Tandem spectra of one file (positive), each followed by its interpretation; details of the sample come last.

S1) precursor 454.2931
313.274	100	C19H37O3+
454.294	58	precursor
436.283	25	C21H43NO6P+ (H2O lost)
314.278	22
282.279	10	C18H36NO+
437.288	8
393.241	7	C19H38O6P+ (C2H7NO lost)
315.277	4
216.065	3
283.280	3
Interpretation: Fragments are those of a lysophosphatidylethanolamine. Mass fits LPE 16:0, C21H44NO7P, as [M+H]+. Branching and the place of the chain on the backbone are not determined. Retention 7.2 min.

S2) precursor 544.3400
184.073	100	C5H15NO4P+
544.340	69	precursor
104.107	42	C5H14NO+
542.322	24
125.000	11	C2H6O4P+
483.246	9
86.096	8	C5H12N+
166.063	5	C5H13NO3P+
526.328	4	C28H49NO6P+ (H2O lost)
484.248	4
Interpretation: LPC 20:4, C28H50NO7P, [M+H]+; lysophosphatidylcholine by its class-specific fragments. Retention 7.1 min.

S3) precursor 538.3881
184.073	100	C5H15NO4P+
538.386	81	precursor
536.410	62
104.107	51	C5H14NO+
86.097	15	C5H12N+
520.382	10
535.395	7
125.000	7	C2H6O4P+
279.089	6
181.027	6	C5H10O5P+
Interpretation: LPC 19:0, C27H56NO7P, [M+H]+; lysophosphatidylcholine by its class-specific fragments. Retention 8.7 min.

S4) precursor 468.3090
468.310	100	precursor
184.074	54	C5H15NO4P+
104.107	27	C5H14NO+
450.298	6	C22H45NO6P+ (H2O lost)
125.000	3	C2H6O4P+
86.095	3
185.075	3
429.300	2
285.242	2
466.307	2
Interpretation: LPC 14:0, C22H46NO7P, [M+H]+; lysophosphatidylcholine by its class-specific fragments. Retention 6.5 min.

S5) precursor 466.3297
466.331	100	precursor
294.315	69	C20H40N+
312.327	17	C20H42NO+
295.320	13
448.322	8
392.291	5	C20H43NO4P+ (C3H6O2 lost)
155.012	5
313.331	3
423.291	3
198.052	2
Interpretation: Ion C23H49NO6P+, likely [M+H]+ of C23H48NO6P; structure open. (p = 0.95). Retention 8.4 min.
Candidates for C23H48NO6P [M+H]+, with the chance of each: CCCCCCCCC=CCCCCCCCCNCCOP(=O)(O)OCC(O)CO (in silico): 0.09; other: 0.91

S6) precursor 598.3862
598.388	100	precursor
184.072	67	C5H15NO4P+
104.107	54	C5H14NO+
567.219	43
341.306	25	C21H41O3+
313.151	23
582.244	23
125.000	20	C2H6O4P+
86.095	12
184.046	11
Interpretation: Level 3: LPC 24:5 | C32H56NO7P | [M+H]+. Retention 8.0 min.

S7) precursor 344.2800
344.280	100	precursor
85.028	24	C4H5O2+
285.210	5
268.129	2
144.102	1	C7H14NO2+
129.079	1
342.256	1
201.184	1	C12H25O2+
324.199	1
149.061	1
Interpretation: Ion formula C19H38NO4+; adduct and structure open. Class: Fatty Acyls. (p = 1.00). Retention 5.9 min.

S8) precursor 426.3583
426.359	100	precursor
85.028	19	C4H5O2+
367.284	2	C22H39O4+ (C3H9N lost)
144.102	2	C7H14NO2+
86.031	1
Interpretation: Ion formula C25H48NO4+; adduct and structure open. Class: Fatty Acyls. (p = 1.00). Retention 7.9 min.

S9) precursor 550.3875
184.074	100	C5H15NO4P+
550.389	86	precursor
104.107	32	C5H14NO+
125.000	13	C2H6O4P+
86.097	9	C5H12N+
547.360	9
367.321	8	C23H43O3+
532.382	6
333.250	3
166.060	3
Interpretation: [M+H]+ of LPC 20:1, C28H56NO7P (rule-based lipid annotation). Retention 8.4 min.

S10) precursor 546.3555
184.074	100	C5H15NO4P+
546.358	31	precursor
544.343	14
185.077	8
125.001	7	C2H6O4P+
104.107	4	C5H14NO+
Interpretation: Fragments are those of a lysophosphatidylcholine. Mass fits LPC 20:3, C28H52NO7P, as [M+H]+. Retention 7.3 min.

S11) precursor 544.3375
544.339	100	precursor
485.265	55	C23H43NaO7P+ (C3H9N lost)
104.107	46	C5H14NO+
486.269	17
146.982	13	C2H5NaO4P+
541.326	11
339.288	10	C19H40NaO3+
184.074	10
541.830	6
86.097	6	C5H12N+
Interpretation: Ion C26H52NNaO7P+, likely [M+Na]+ of C26H52NO7P; structure open. Class: Glycerophospholipids. (p = 0.97). Retention 7.5 min.

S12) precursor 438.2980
438.298	100	precursor
266.284	72	C18H36N+
284.294	24
267.288	18
420.289	11	C21H43NO5P+ (H2O lost)
285.300	6
155.011	5
198.052	4	C5H13NO5P+
421.296	4
395.258	4
Interpretation: Ion C21H45NO6P+, likely [M+H]+ of C21H44NO6P; structure open. Class: Glycerophospholipids. (p = 0.95). Retention 7.5 min.

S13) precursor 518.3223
518.323	100	precursor
184.073	86
146.982	65	C2H5NaO4P+
313.275	47
104.107	36	C5H14NO+
459.248	33	C21H41NaO7P+ (C3H9N lost)
86.097	19	C5H12N+
515.313	13
314.277	10
124.999	9
Interpretation: Ion formula C24H50NNaO7P+; adduct and structure open. Class: Glycerophospholipids. (p = 1.00). Retention 7.2 min.

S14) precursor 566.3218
184.074	100
566.322	26	precursor
146.983	10	C2H5NaO4P+
86.096	10	C5H12N+
507.251	8
125.000	7
185.076	6
361.273	6	C23H37O3+
508.253	6
104.109	3
Interpretation: Ion formula C28H50NNaO7P+; adduct and structure open. Class: Glycerophospholipids. (p = 1.00). Retention 6.9 min.

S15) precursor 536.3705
184.074	100	C5H15NO4P+
536.370	71	precursor
104.107	26	C5H14NO+
125.000	17	C2H6O4P+
258.110	8	C8H21NO6P+
518.372	5
105.113	4
185.077	3
295.200	3
493.227	3
Interpretation: LPC 19:1, C27H54NO7P, [M+H]+; lysophosphatidylcholine by its class-specific fragments. The chain is known only by its carbons and double bonds. Retention 8.0 min.

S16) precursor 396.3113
396.312	100	precursor
85.029	29	C4H5O2+
217.194	5	C16H25+
83.085	3	C6H11+
144.102	3	C7H14NO2+
147.115	2
95.086	2	C7H11+
79.053	2	C6H7+
320.204	1
223.137	1
Interpretation: Ion formula C23H42NO4+; adduct and structure open. Class: Fatty Acyls. (p = 0.98). Retention 6.6 min.

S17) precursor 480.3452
480.345	100	precursor
104.107	31	C5H14NO+
184.074	26	C5H15NO4P+
125.000	16	C2H6O4P+
240.100	11	C8H19NO5P+
86.096	9	C5H12N+
181.027	9	C5H10O5P+
166.063	5	C5H13NO3P+
105.110	2
185.076	1
Interpretation: Ion formula C24H51NO6P+; adduct and structure open. Class: Glycerophospholipids. (p = 1.00). Retention 7.6 min.

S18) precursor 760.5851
184.074	100	C5H15NO4P+
760.591	27	precursor
125.000	6	C2H6O4P+
185.078	5
Interpretation: [M+H]+ of PC 34:1, C42H82NO8P (rule-based lipid annotation). Retention 7.5 min.

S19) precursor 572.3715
572.373	100	precursor
184.074	55	C5H15NO4P+
104.107	15	C5H14NO+
125.000	5	C2H6O4P+
554.364	5
86.098	3
185.079	3
105.110	2
Interpretation: Level 3: LPC 22:4 | C30H54NO7P | [M+H]+. Retention 7.7 min.

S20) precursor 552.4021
184.073	100	C5H15NO4P+
550.385	71
552.405	70	precursor
104.106	61	C5H14NO+
549.375	20
125.001	17
267.199	16
532.373	14
223.167	13
258.109	13	C8H21NO6P+
Interpretation: Fragments are those of a lysophosphatidylcholine. Mass fits LPC 20:0, C28H58NO7P, as [M+H]+. Retention 8.5 min.

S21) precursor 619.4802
184.074	100	C5H15NO4P+
619.484	19	precursor
185.077	5
124.999	4
Interpretation: SM 28:1;O2, C33H67N2O6P, [M+H]+; sphingomyelin by its class-specific fragments. Retention 9.1 min.

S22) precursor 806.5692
184.074	100	C5H15NO4P+
806.562	10	precursor
125.000	6	C2H6O4P+
Interpretation: PC 38:6, C46H80NO8P, [M+H]+; phosphatidylcholine by its class-specific fragments. Only the total of carbons and double bonds is known. Retention 8.5 min.

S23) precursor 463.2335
287.200	100	C19H27O2+
191.107	91	C12H15O2+
205.122	43	C13H17O2+
217.122	23	C14H17O2+
288.208	21	C19H28O2+•
463.233	17	precursor
149.060	14	C9H9O2+
163.076	12	C10H11O2+
141.019	11	C6H5O4+
461.291	10
Interpretation: Ion formula C25H35O8+; adduct and structure open. (p = 0.97). Retention 6.3 min.

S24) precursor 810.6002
184.074	100	C5H15NO4P+
808.573	13
810.600	11	precursor
185.078	7
125.001	5
807.576	5
Interpretation: Level 3: PC 38:4 | C46H84NO8P | [M+H]+. Retention 8.8 min.

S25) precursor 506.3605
506.361	100	precursor
104.107	89	C5H14NO+
184.073	53	C5H15NO4P+
125.000	25	C2H6O4P+
86.097	12	C5H12N+
240.099	10	C8H19NO5P+
166.063	10	C5H13NO3P+
181.027	9	C5H10O5P+
97.098	5
225.127	4	C16H17O+
Interpretation: [M+H]+ of LPC O-18:2, C26H52NO6P. (p = 0.91). Retention 7.8 min.

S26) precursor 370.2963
106.049	100	C3H8NO3+
370.298	30	precursor
329.248	21
88.040	15	C3H6NO2+
324.332	13
311.190	12
330.244	10
329.153	10
299.106	9
349.310	9
Interpretation: Ion formula C21H40NO4+; adduct and structure open. (p = 0.97). Retention 8.6 min.

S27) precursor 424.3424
424.344	100	precursor
85.029	22	C4H5O2+
144.102	2	C7H14NO2+
95.086	2	C7H11+
86.033	1
109.101	1
81.068	1
133.102	1
245.225	1
83.086	1
Interpretation: Ion formula C25H46NO4+; adduct and structure open. Class: Fatty Acyls. (p = 1.00). Retention 7.4 min.

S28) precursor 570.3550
184.074	100	C5H15NO4P+
570.357	75	precursor
104.107	39	C5H14NO+
125.001	12
86.096	10	C5H12N+
552.345	5	C30H51NO6P+ (H2O lost)
185.076	4
166.062	3
Interpretation: Lipid: LPC 22:5 (C30H52NO7P, [M+H]+). Retention 7.3 min.

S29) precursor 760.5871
184.074	100	C5H15NO4P+
760.589	21	precursor
125.000	8	C2H6O4P+
102.052	7
104.106	7
130.068	7
196.110	5	C7H19NO3P+
253.079	5
130.052	4
86.095	4
Interpretation: Fragments are those of a phosphatidylcholine. Mass fits PC 34:1, C42H82NO8P, as [M+H]+. Retention 6.5 min.

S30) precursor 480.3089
339.290	100	C21H39O3+
480.310	78	precursor
462.300	30
340.293	22
463.304	11
419.256	11	C21H40O6P+ (C2H7NO lost)
308.299	8
104.108	8
216.063	7	C5H15NO6P+
184.074	4
Interpretation: lysophosphatidylethanolamine; LPE 18:1; C23H46NO7P; [M+H]+. Retention 7.5 min.

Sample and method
Species: Homo sapiens
Mass spectrometer: maXis 4G
Preparation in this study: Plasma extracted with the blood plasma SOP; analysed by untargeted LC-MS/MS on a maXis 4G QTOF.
Material: blood plasma
Clinical group: healthy
Study: Nobel twin study blood plasma
Tags: blood, serum, twins, NAFLD, Cirrhosis
Repository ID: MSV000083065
